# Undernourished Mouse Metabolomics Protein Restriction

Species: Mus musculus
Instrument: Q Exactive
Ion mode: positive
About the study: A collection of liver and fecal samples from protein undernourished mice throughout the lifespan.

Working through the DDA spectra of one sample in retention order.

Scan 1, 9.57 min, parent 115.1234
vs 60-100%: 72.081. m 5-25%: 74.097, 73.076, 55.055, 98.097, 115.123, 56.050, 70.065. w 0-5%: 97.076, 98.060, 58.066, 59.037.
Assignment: Main product ions: 74.097 C4H12N+, 73.076 C3H9N2+, 72.081 C4H10N+, 55.055 C4H7+. Ion C6H15N2+, likely [M+H]+ of C6H14N2; structure open. Estimated probability 0.95.

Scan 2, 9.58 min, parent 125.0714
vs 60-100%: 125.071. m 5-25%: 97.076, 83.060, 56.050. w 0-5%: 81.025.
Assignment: Ion C6H9N2O+, likely [M+H]+ of C6H8N2O; structure open. Estimated probability 0.92.

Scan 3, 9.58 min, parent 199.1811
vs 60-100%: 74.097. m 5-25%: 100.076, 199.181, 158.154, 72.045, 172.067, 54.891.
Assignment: Peaks explained: 158.154 C9H20NO+, 100.076 C5H10NO+, 74.097 C4H12N+. Ion C11H23N2O+, likely [M+H]+ of C11H22N2O; structure open. Likely class: Organic carbonic acids and derivatives. Estimated probability 0.94.
Possible structures for C11H22N2O [M+H]+ (probability): 3-cyclohexyl-1,1-diethylurea, CCN(CC)C(=O)NC1CCCCC1 20%; not listed 80%

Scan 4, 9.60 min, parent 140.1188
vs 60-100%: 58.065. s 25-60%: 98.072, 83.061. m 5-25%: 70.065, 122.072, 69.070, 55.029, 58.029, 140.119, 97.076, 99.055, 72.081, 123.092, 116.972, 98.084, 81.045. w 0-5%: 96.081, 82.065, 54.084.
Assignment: Peaks explained: 98.072 C4H8N3+, 83.061 C4H7N2+, 58.065 C3H8N+. Ion C7H14N3+, likely [M+H]+ of C7H13N3; structure open. Estimated probability 0.95.
Possible structures for C7H13N3 [M+H]+ (probability): Triazabicyclodecene, C1CN=C2NCCCN2C1 23%; not listed 77%

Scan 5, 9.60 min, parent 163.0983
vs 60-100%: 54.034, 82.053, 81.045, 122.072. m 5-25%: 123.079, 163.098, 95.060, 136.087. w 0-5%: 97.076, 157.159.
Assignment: Assigned ions: 136.087 C7H10N3+, 122.072 C6H8N3+, 97.076 C5H9N2+, 95.060 C5H7N2+, 81.045 C4H5N2+, 54.034 C3H4N+. Ion formula C8H11N4+; adduct and structure open. Estimated probability 1.00.

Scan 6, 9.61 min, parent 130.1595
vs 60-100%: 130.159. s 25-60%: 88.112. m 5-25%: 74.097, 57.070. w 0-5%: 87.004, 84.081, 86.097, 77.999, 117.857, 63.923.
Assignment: Fragment formulas: 88.112 C5H14N+, 74.097 C4H12N+. Ion formula C8H20N+; adduct and structure open. Likely class: Organonitrogen compounds. Estimated probability 1.00.

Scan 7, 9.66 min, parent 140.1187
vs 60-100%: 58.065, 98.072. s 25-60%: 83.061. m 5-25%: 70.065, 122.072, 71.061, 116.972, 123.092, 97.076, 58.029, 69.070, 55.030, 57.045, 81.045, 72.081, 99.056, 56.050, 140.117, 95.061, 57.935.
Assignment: Assigned ions: 98.072 C4H8N3+, 58.065 C3H8N+. Ion C7H14N3+, likely [M+H]+ of C7H13N3; structure open. Estimated probability 0.94.
Possible structures for C7H13N3 [M+H]+ (probability): Triazabicyclodecene, C1CN=C2NCCCN2C1 23%; not listed 77%

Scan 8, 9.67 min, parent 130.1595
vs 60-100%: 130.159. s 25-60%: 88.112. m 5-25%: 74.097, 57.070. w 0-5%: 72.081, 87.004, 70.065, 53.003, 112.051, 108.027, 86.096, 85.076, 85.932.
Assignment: Assigned ions: 88.112 C5H14N+, 74.097 C4H12N+, 72.081 C4H10N+, 57.070 C4H9+. Ion formula C8H20N+; adduct and structure open. Likely class: Organonitrogen compounds. Estimated probability 1.00.

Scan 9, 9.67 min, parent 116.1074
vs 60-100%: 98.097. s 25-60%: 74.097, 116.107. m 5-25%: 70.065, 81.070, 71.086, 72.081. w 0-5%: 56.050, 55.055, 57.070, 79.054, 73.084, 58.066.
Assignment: Main product ions: 98.097 C6H12N+, 74.097 C4H12N+. Ion formula C6H14NO+; adduct and structure open. Estimated probability 1.00.

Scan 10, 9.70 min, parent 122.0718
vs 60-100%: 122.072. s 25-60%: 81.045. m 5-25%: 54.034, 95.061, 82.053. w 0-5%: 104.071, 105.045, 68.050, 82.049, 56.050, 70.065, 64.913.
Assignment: Fragment formulas: 105.045 C6H5N2+, 95.061 C5H7N2+, 81.045 C4H5N2+, 68.050 C4H6N+, 54.034 C3H4N+. Ion formula C6H8N3+; adduct and structure open. Estimated probability 1.00.

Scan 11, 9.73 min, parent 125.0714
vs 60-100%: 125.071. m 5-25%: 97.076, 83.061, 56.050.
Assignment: Assigned ions: 97.076 C5H9N2+, 83.061 C4H7N2+. Ion C6H9N2O+, likely [M+H]+ of C6H8N2O; structure open. Estimated probability 0.97.

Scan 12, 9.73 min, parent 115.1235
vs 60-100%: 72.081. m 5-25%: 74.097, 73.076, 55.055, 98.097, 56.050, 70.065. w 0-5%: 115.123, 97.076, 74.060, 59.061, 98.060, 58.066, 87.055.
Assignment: Fragments: 74.097 C4H12N+, 73.076 C3H9N2+, 72.081 C4H10N+, 55.055 C4H7+. Ion C6H15N2+, likely [M+H]+ of C6H14N2; structure open. Estimated probability 0.94.

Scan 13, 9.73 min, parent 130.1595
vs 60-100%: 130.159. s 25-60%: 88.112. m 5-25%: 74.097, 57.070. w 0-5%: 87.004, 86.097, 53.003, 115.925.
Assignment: Ion formula C8H20N+; adduct and structure open. Likely class: Organonitrogen compounds. Estimated probability 1.00.

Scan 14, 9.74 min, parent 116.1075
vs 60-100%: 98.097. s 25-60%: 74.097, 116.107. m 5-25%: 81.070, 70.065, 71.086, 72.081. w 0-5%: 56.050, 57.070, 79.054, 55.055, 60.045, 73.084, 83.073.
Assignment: Peaks explained: 98.097 C6H12N+, 81.070 C6H9+, 74.097 C4H12N+, 70.065 C4H8N+. Ion formula C6H14NO+; adduct and structure open. Estimated probability 1.00.

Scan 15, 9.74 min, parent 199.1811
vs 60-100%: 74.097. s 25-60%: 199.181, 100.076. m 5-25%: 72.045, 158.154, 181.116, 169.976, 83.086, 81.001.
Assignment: Ion C11H23N2O+, likely [M+H]+ of C11H22N2O; structure open. Likely class: Organic carbonic acids and derivatives. Estimated probability 0.94.
Possible structures for C11H22N2O [M+H]+ (probability): 3-cyclohexyl-1,1-diethylurea, CCN(CC)C(=O)NC1CCCCC1 20%; not listed 80%

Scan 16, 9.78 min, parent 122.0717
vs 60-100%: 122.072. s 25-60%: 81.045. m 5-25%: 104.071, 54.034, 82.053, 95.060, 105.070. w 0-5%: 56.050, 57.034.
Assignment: Ion formula C6H8N3+; adduct and structure open. Estimated probability 1.00.

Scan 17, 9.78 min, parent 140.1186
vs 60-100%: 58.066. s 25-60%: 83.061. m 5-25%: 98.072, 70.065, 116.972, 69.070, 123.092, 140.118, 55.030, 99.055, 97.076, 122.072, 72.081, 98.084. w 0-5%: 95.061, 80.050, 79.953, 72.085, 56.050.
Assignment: Main product ions: 83.061 C4H7N2+, 58.066 C3H8N+. Ion C7H14N3+, likely [M+H]+ of C7H13N3; structure open. Estimated probability 0.96.
Possible structures for C7H13N3 [M+H]+ (probability): Triazabicyclodecene, C1CN=C2NCCCN2C1 23%; not listed 77%

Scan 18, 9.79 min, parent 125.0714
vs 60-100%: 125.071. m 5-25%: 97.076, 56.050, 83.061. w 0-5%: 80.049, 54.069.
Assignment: Fragments: 97.076 C5H9N2+, 83.061 C4H7N2+, 80.049 C5H6N+, 56.050 C3H6N+. Ion C6H9N2O+, likely [M+H]+ of C6H8N2O; structure open. Estimated probability 0.98.
Possible structures for C6H8N2O [M+H]+ (probability): 3,5-dimethyl-1H-pyridazin-6-one, Cc1cc(C)c(=O)[nH]n1 11%; 3-ethenyl-2-methyl-4H-imidazol-5-one, C=CN1CC(=O)N=C1C 3%; not listed 86%

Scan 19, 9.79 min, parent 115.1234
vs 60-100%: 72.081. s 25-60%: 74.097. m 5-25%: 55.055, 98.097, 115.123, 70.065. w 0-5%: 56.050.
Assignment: Peaks explained: 98.097 C6H12N+, 74.097 C4H12N+, 72.081 C4H10N+, 70.065 C4H8N+, 55.055 C4H7+. Ion C6H15N2+, likely [M+H]+ of C6H14N2; structure open. Estimated probability 0.97.

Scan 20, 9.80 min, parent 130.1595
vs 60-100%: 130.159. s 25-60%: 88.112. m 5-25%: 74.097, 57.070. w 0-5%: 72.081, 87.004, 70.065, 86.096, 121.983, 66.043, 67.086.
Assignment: Assigned ions: 88.112 C5H14N+, 74.097 C4H12N+, 72.081 C4H10N+, 57.070 C4H9+. Ion formula C8H20N+; adduct and structure open. Likely class: Organonitrogen compounds. Estimated probability 1.00.

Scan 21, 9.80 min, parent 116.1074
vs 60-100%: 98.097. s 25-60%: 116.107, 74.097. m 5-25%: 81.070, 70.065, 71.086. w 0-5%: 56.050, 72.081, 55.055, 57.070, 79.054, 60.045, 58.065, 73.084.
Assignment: Peaks explained: 98.097 C6H12N+, 74.097 C4H12N+. Ion formula C6H14NO+; adduct and structure open. Estimated probability 1.00.

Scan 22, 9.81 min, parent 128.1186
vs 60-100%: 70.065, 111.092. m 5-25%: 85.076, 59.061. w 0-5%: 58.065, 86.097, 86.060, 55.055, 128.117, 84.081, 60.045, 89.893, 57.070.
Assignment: Main product ions: 111.092 C6H11N2+, 85.076 C4H9N2+, 70.065 C4H8N+, 59.061 C2H7N2+. Ion C6H14N3+, likely [M+H]+ of C6H13N3; structure open. Estimated probability 0.91.
Possible structures for C6H13N3 [M+H]+ (probability): 2-(2-methyl-4,5-dihydroimidazol-1-yl)ethanamine, CC1=NCCN1CCN 23%; (2-methyl-1,4,5,6-tetrahydropyrimidin-6-yl)methanamine, CC1=NCCC(CN)N1 6%; 2,6-dimethyl-1,4,5,6-tetrahydropyrimidin-4-amine, CC1=NC(N)CC(C)N1 4%; not listed 67%

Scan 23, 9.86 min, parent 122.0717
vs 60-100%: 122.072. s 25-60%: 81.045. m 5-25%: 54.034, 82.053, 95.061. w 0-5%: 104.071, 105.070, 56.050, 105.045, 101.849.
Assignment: Fragment formulas: 95.061 C5H7N2+, 81.045 C4H5N2+, 56.050 C3H6N+, 54.034 C3H4N+. Ion formula C6H8N3+; adduct and structure open. Estimated probability 1.00.

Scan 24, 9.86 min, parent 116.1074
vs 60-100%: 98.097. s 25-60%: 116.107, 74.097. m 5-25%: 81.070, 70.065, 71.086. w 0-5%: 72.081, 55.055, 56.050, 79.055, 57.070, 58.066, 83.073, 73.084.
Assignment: Fragments: 98.097 C6H12N+, 81.070 C6H9+, 74.097 C4H12N+, 72.081 C4H10N+, 71.086 C5H11+, 70.065 C4H8N+. Ion formula C6H14NO+; adduct and structure open. Estimated probability 1.00.

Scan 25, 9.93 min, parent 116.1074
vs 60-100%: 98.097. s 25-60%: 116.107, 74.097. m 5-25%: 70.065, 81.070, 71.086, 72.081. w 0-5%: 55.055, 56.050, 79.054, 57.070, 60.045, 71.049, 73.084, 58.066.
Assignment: Fragments: 98.097 C6H12N+, 74.097 C4H12N+, 70.065 C4H8N+. Ion formula C6H14NO+; adduct and structure open. Estimated probability 1.00.
